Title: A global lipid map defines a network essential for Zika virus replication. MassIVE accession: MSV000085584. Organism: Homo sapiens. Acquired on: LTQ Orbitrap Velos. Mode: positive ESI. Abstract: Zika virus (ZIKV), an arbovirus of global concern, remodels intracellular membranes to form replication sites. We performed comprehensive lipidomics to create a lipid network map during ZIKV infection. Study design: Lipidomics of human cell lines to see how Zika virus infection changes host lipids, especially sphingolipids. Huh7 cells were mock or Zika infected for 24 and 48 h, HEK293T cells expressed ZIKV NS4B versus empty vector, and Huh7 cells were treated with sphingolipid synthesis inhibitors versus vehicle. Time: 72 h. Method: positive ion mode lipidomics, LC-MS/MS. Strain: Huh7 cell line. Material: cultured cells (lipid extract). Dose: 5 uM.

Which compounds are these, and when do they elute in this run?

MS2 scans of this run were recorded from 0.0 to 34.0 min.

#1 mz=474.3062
457.2804 / 0.312 <C24H41O8+ (NH3 lost)>
439.2698 / 0.206 <C24H39O7+ (H2O + NH3 lost)>
421.2594 / 0.073 <C24H37O6+ (2 H2O + NH3 lost)>
357.1916 / 0.111 <C18H29O7+ (C6H15NO lost)>
339.1809 / 0.224
329.2331 / 0.158 <C18H33O5+ (C6H11NO3 lost)>
321.1704 / 0.049
311.2224 / 0.064 <C18H31O4+ (C6H13NO4 lost)>
247.1546 / 0.047 <C12H23O5+>
229.1439 / 0.946 <C12H21O4+>
211.1335 / 1.000 <C12H19O3+>
193.1228 / 0.164 <C12H17O2+>
175.1122 / 0.048 <C12H15O+>
147.1171 / 0.036
147.0655 / 0.163 <C6H11O4+>
141.0914 / 0.194 <C8H13O2+>
129.0549 / 0.644 <C6H9O3+>
127.0757 / 0.021
115.0753 / 0.016
111.0442 / 0.583 <C6H7O2+>
101.0960 / 0.023
101.0598 / 0.160 <C5H9O2+>
Assignment: Ion formula C24H44NO8+; adduct and structure open. tR 4.8 min.

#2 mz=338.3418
338.3423 / 1.000 <C22H44NO+ (precursor)>
321.3159 / 0.237 <C22H41O+ (NH3 lost)>
303.3051 / 0.244 <C22H39+ (H2O + NH3 lost)>
177.1641 / 0.040 <C13H21+ (C9H23NO lost)>
170.1542 / 0.040 <C10H20NO+ (C12H24 lost)>
163.1484 / 0.055 <C12H19+ (C10H25NO lost)>
156.1385 / 0.045 <C9H18NO+ (C13H26 lost)>
149.1327 / 0.083 <C11H17+ (C11H27NO lost)>
142.1228 / 0.054 <C8H16NO+ (C14H28 lost)>
139.1121 / 0.039 <C9H15O+ (C13H29N lost)>
135.1171 / 0.093 <C10H15+>
128.1072 / 0.066 <C7H14NO+>
125.0962 / 0.035
123.1170 / 0.049 <C9H15+>
121.1013 / 0.057 <C9H13+>
114.0914 / 0.077 <C6H12NO+>
111.1169 / 0.080 <C8H15+>
111.0806 / 0.036
109.1013 / 0.065 <C8H13+>
100.0757 / 0.042
97.1011 / 0.107 <C7H13+>
95.0854 / 0.072
Assignment: Lipid FA 22:1 amide (C22H43NO, [M+H]+), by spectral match. The chain is known only by its carbons and double bonds. tR 14.1 min.

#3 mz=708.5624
255.2323 / 0.120 <C16H31O2+>
227.2009 / 1.000 <C14H27O2+>
199.1697 / 0.116 <C12H23O2+>
Assignment: Likely formula C38H74O10 ([M+NH4]+, ion C38H78NO10+). Likely class: Glycerolipids. tR 13.9 min.
Ranked candidates for C38H74O10 [M+NH4]+: 0.48 CCCCCCCCCCCC(=O)OCCOCCOCCOCCOCCOCCOCCOC(=O)CCCCCCCCCCC | 0.52 other

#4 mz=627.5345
627.5368 / 0.249 <C41H71O4+ (precursor)>
395.3167 / 0.113 <C24H43O4+>
341.3055 / 1.000 <C21H41O3+>
203.1799 / 0.186 <C15H23+>
171.1172 / 0.071 <C13H15+>
157.1015 / 0.063 <C12H13+>
147.1172 / 0.108 <C11H15+>
145.1016 / 0.063 <C11H13+>
133.1014 / 0.220 <C10H13+>
131.0857 / 0.121 <C10H11+>
123.1169 / 0.133 <C9H15+>
121.1012 / 0.101 <C9H13+>
119.0857 / 0.291 <C9H11+>
117.0700 / 0.099 <C9H9+>
111.1169 / 0.071 <C8H15+>
109.1012 / 0.241 <C8H13+>
107.0856 / 0.089 <C8H11+>
105.0698 / 0.191 <C8H9+>
97.1011 / 0.129 <C7H13+>
95.0854 / 0.384 <C7H11+>
93.0698 / 0.161 <C7H9+>
91.0541 / 0.180 <C7H7+>
Assignment: Ion formula C41H71O4+; adduct and structure open. Likely class: Glycerolipids. tR 17.9 min.

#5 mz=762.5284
621.4868 / 0.147 <C34H70O7P+ (C6H7NO3 lost)>
577.5202 / 1.000 <C37H69O4+ (C3H8NO6P lost)>
352.2857 / 0.023
341.3056 / 0.148 <C21H41O3+>
339.2912 / 0.023
324.2539 / 0.062 <C19H34NO3+>
313.2781 / 0.018
311.2591 / 0.047 <C19H35O3+>
267.2681 / 0.034
237.2213 / 0.058 <C16H29O+>
219.2110 / 0.051 <C16H27+>
184.0736 / 0.159
149.1326 / 0.036
137.1323 / 0.036
135.1171 / 0.076 <C10H15+>
123.1171 / 0.046 <C9H15+>
121.1014 / 0.089 <C9H13+>
111.0804 / 0.021
109.1012 / 0.070 <C8H13+>
97.1010 / 0.048 <C7H13+>
95.0854 / 0.084 <C7H11+>
93.0696 / 0.020
Assignment: Lipid: PS 34:1 (C40H76NO10P, [M+H]+). Sum composition; the individual chains are not resolved. tR 18.1 min.

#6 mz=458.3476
441.3220 / 0.059 <C25H45O6+ (NH3 lost)>
433.8034 / 0.024
431.2776 / 0.022
315.1806 / 1.000 <C16H27O6+ (C9H21N lost)>
291.2326 / 0.524
271.1549 / 0.091 <C14H23O5+ (C11H25NO lost)>
247.2060 / 0.346 <C17H27O+>
236.2755 / 0.021
227.1279 / 0.098 <C12H19O4+>
209.1175 / 0.375 <C12H17O3+>
177.1129 / 0.162
165.0913 / 0.894 <C10H13O2+>
147.0804 / 0.137 <C10H11O+>
145.0571 / 0.024
133.0861 / 0.915
121.0649 / 0.688 <C8H9O+>
Assignment: Likely formula C25H44O6 ([M+NH4]+, ion C25H48NO6+). Likely class: Benzene and substituted derivatives. tR 7.1 min.
Ranked candidates for C25H44O6 [M+NH4]+: 0.43 CCCCCCC(C)(C)c1ccc(OCCOCCOCCOCCOCCO)cc1 | 0.11 CCCCCCCCCc1ccc(OCCOCCOCCOCCOCCO)cc1 | 0.04 CCCCCC(C)(CC)c1ccc(OCCOCCOCCOCCOCCO)cc1 | 0.04 CCC(C)CCC(CC)c1ccc(OCCOCCOCCOCCOCCO)cc1 | 0.38 other

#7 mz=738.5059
597.4894 / 1.000 <C39H65O4+ (C2H8NO4P lost)>
365.2696 / 0.075 <C22H37O4+>
330.2800 / 0.085 <C22H36NO+>
311.2589 / 0.945 <C19H35O3+>
237.2220 / 0.139 <C16H29O+>
219.2115 / 0.044 <C16H27+>
203.1800 / 0.154 <C15H23+>
184.0738 / 0.229 <C5H15NO4P+>
149.1327 / 0.047 <C11H17+>
135.1172 / 0.098 <C10H15+>
133.1015 / 0.084 <C10H13+>
131.0857 / 0.041 <C10H11+>
123.1171 / 0.047 <C9H15+>
121.1014 / 0.117 <C9H13+>
119.0858 / 0.111 <C9H11+>
109.1014 / 0.049 <C8H13+>
107.0856 / 0.056 <C8H11+>
105.0700 / 0.070 <C8H9+>
97.1011 / 0.044 <C7H13+>
95.0855 / 0.106 <C7H11+>
93.0699 / 0.056 <C7H9+>
91.0542 / 0.068 <C7H7+>
Assignment: Ion formula C41H73NO8P+; adduct and structure open. Likely class: Glycerophospholipids. tR 17.8 min.

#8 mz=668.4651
361.2748 / 1.000 <C23H37O3+>
308.1992 / 0.412 <C14H31NO4P+>
269.2271 / 0.093 <C20H29+>
210.2223 / 0.240 <C14H28N+>
203.1800 / 0.225 <C15H23+>
185.1329 / 0.047 <C14H17+>
171.1171 / 0.066 <C13H15+>
157.1015 / 0.069 <C12H13+>
147.1172 / 0.069 <C11H15+>
145.1016 / 0.050 <C11H13+>
133.1015 / 0.120 <C10H13+>
131.0858 / 0.080 <C10H11+>
129.0550 / 0.124 <C6H9O3+>
121.1014 / 0.092 <C9H13+>
119.0857 / 0.164 <C9H11+>
117.0700 / 0.060 <C9H9+>
109.1013 / 0.048 <C8H13+>
107.0856 / 0.078 <C8H11+>
105.0699 / 0.090 <C8H9+>
95.0855 / 0.100 <C7H11+>
93.0698 / 0.082 <C7H9+>
91.0542 / 0.079 <C7H7+>
Assignment: Ion formula C37H67NO7P+; adduct and structure open. Likely class: Glycerophospholipids. tR 16.3 min.

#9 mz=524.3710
524.3726 / 0.227 <C26H55NO7P+ (precursor)>
506.3619 / 0.119 <C26H53NO6P+ (H2O lost)>
341.3057 / 0.035
258.1109 / 0.027
184.0737 / 1.000 <C5H15NO4P+>
124.9998 / 0.011
104.1071 / 0.477 <C5H14NO+>
Assignment: Lipid: LPC 18:0 (C26H54NO7P, [M+H]+). tR 9.4 min.

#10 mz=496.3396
496.3410 / 0.229 <C24H51NO7P+ (precursor)>
479.3340 / 0.013
478.3304 / 0.120 <C24H49NO6P+ (H2O lost)>
419.2569 / 0.013
313.2747 / 0.044 <C19H37O3+ (C5H14NO4P lost)>
258.1109 / 0.030
185.0773 / 0.018
184.0737 / 1.000 <C5H15NO4P+>
125.0002 / 0.013
104.1071 / 0.440 <C5H14NO+>
Assignment: Fragments are those of a lysophosphatidylcholine. Mass fits LPC 16:0, C24H50NO7P, as [M+H]+. tR 7.7 min.

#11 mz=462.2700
445.2436 / 1.000 <C22H37O9+ (NH3 lost)>
427.2338 / 0.012
401.2173 / 0.055 <C20H33O8+ (C2H7NO lost)>
345.1550 / 0.113 <C16H25O8+ (C6H15NO lost)>
317.1959 / 0.017
255.1595 / 0.132 <C14H23O4+>
217.1074 / 0.228 <C10H17O5+>
211.1333 / 0.063 <C12H19O3+>
173.0811 / 0.201 <C8H13O4+>
155.0705 / 0.133 <C8H11O3+>
141.0913 / 0.013
129.0548 / 0.054 <C6H9O3+>
111.0441 / 0.071 <C6H7O2+>
101.0596 / 0.017
Assignment: Likely formula C22H36O9 ([M+NH4]+, ion C22H40NO9+). tR 3.7 min.

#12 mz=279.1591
259.7528 / 0.012
251.3149 / 0.016
201.0454 / 0.022
189.8889 / 0.013
149.0237 / 1.000 <C8H5O3+ (C8H18O lost)>
146.0437 / 0.013
Assignment: Likely formula C16H22O4 ([M+H]+, ion C16H23O4+). Likely class: Benzene and substituted derivatives. tR 3.7 min.
Ranked candidates for C16H22O4 [M+H]+: 0.29 Dibutyl phthalate, CCCCOC(=O)c1ccccc1C(=O)OCCCC | 0.07 Diisobutyl phthalate, CC(C)COC(=O)c1ccccc1C(=O)OCC(C)C | 0.05 Octyl hydrogen phthalate, CCCCCCCCOC(=O)c1ccccc1C(=O)O | 0.59 other

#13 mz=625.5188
625.5202 / 0.375 <C41H69O4+ (precursor)>
393.3007 / 0.093 <C24H41O4+>
339.2900 / 1.000 <C21H39O3+>
265.2529 / 0.145 <C18H33O+>
247.2423 / 0.084 <C18H31+>
203.1797 / 0.217 <C15H23+>
149.1326 / 0.122 <C11H17+>
147.1170 / 0.115 <C11H15+>
135.1171 / 0.203 <C10H15+>
133.1014 / 0.219 <C10H13+>
131.0857 / 0.125 <C10H11+>
123.1169 / 0.099 <C9H15+>
121.1012 / 0.277 <C9H13+>
119.0856 / 0.276 <C9H11+>
117.0698 / 0.101 <C9H9+>
109.1012 / 0.229 <C8H13+>
107.0856 / 0.142 <C8H11+>
105.0699 / 0.218 <C8H9+>
97.1010 / 0.159 <C7H13+>
95.0854 / 0.408 <C7H11+>
93.0698 / 0.184 <C7H9+>
91.0541 / 0.203 <C7H7+>
Assignment: Likely formula C41H70O5 ([M+H-H2O]+, ion C41H69O4+). Likely class: Glycerolipids. tR 15.6 min.

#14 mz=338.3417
322.2920 / 0.033
321.3164 / 1.000 <C22H41O+ (NH3 lost)>
319.7259 / 0.100
310.3165 / 0.031
303.3765 / 0.503
296.2948 / 0.090 <C19H38NO+ (C3H6 lost)>
294.0178 / 0.026
293.2746 / 0.039
278.9821 / 0.030
268.2968 / 0.037
261.2294 / 0.025
256.2557 / 0.030
254.2999 / 0.074
250.1071 / 0.025
226.2626 / 0.035
221.2055 / 0.027
183.2187 / 0.028
167.1011 / 0.025
153.1006 / 0.046
112.0741 / 0.040
88.0101 / 0.227
83.0109 / 0.030
Assignment: Ion formula C22H44NO+; adduct and structure open. tR 9.9 min.

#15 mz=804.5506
804.5543 / 0.022 <C44H80NNaO8P+ (precursor)>
745.4789 / 0.099 <C41H71NaO8P+ (C3H9N lost)>
621.4861 / 1.000
599.5050 / 0.146 <C39H67O4+>
489.2392 / 0.050 <C25H39NaO6P+>
478.3289 / 0.012
441.2389 / 0.020
313.2744 / 0.100 <C19H37O3+>
203.1797 / 0.016
146.9820 / 0.471 <C2H5NaO4P+>
119.0855 / 0.010
95.0854 / 0.011
Assignment: Likely formula C44H80NO8P ([M+Na]+, ion C44H80NNaO8P+). Likely class: Glycerophospholipids. tR 19.2 min.

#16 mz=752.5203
752.5225 / 0.080 <C40H76NNaO8P+ (precursor)>
693.4483 / 0.220 <C37H67NaO8P+ (C3H9N lost)>
569.4546 / 1.000
547.4731 / 0.468 <C35H63O4+>
476.3146 / 0.022
439.2229 / 0.074 <C21H37NaO6P+>
311.2585 / 0.044 <C19H35O3+>
237.2219 / 0.036
219.2112 / 0.018
184.0737 / 0.092
146.9820 / 0.961 <C2H5NaO4P+>
135.1171 / 0.018
121.1013 / 0.017
Assignment: Likely formula C40H76NO8P ([M+Na]+, ion C40H76NNaO8P+). Likely class: Glycerophospholipids. tR 17.4 min.

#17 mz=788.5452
647.5010 / 0.097 <C36H72O7P+ (C6H7NO3 lost)>
646.4921 / 0.029
603.5359 / 1.000 <C39H71O4+ (C3H8NO6P lost)>
385.2726 / 0.030
350.2693 / 0.052 <C21H36NO3+>
341.3051 / 0.059 <C21H41O3+>
337.2747 / 0.048 <C21H37O3+>
267.2688 / 0.033
263.2377 / 0.046 <C18H31O+>
245.2268 / 0.021
184.0739 / 0.053
164.0086 / 0.030
149.1325 / 0.024
137.1328 / 0.031
135.1171 / 0.021
133.1012 / 0.020
123.1172 / 0.045 <C9H15+>
121.1014 / 0.031
111.1168 / 0.025
109.1013 / 0.062 <C8H13+>
97.1010 / 0.038
95.0854 / 0.111 <C7H11+>
Assignment: PS 36:2, C42H78NO10P, [M+H]+; phosphatidylserine by its class-specific fragments. tR 18.4 min.

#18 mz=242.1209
242.1210 / 1.000 <C12H20NO2S+ (precursor)>
224.1649 / 0.007
214.0895 / 0.009 <C10H16NO2S+ (C2H4 lost)>
213.0460 / 0.005
196.0792 / 0.008 <C10H14NOS+ (C2H6O lost)>
196.0429 / 0.007
137.0600 / 0.005 <C8H9O2+ (C4H11NS lost)>
106.0650 / 0.021 <C7H8N+ (C5H12O2S lost)>
Assignment: Likely formula C12H19NO2S ([M+H]+, ion C12H20NO2S+). Likely class: Benzene and substituted derivatives. tR 5.4 min.
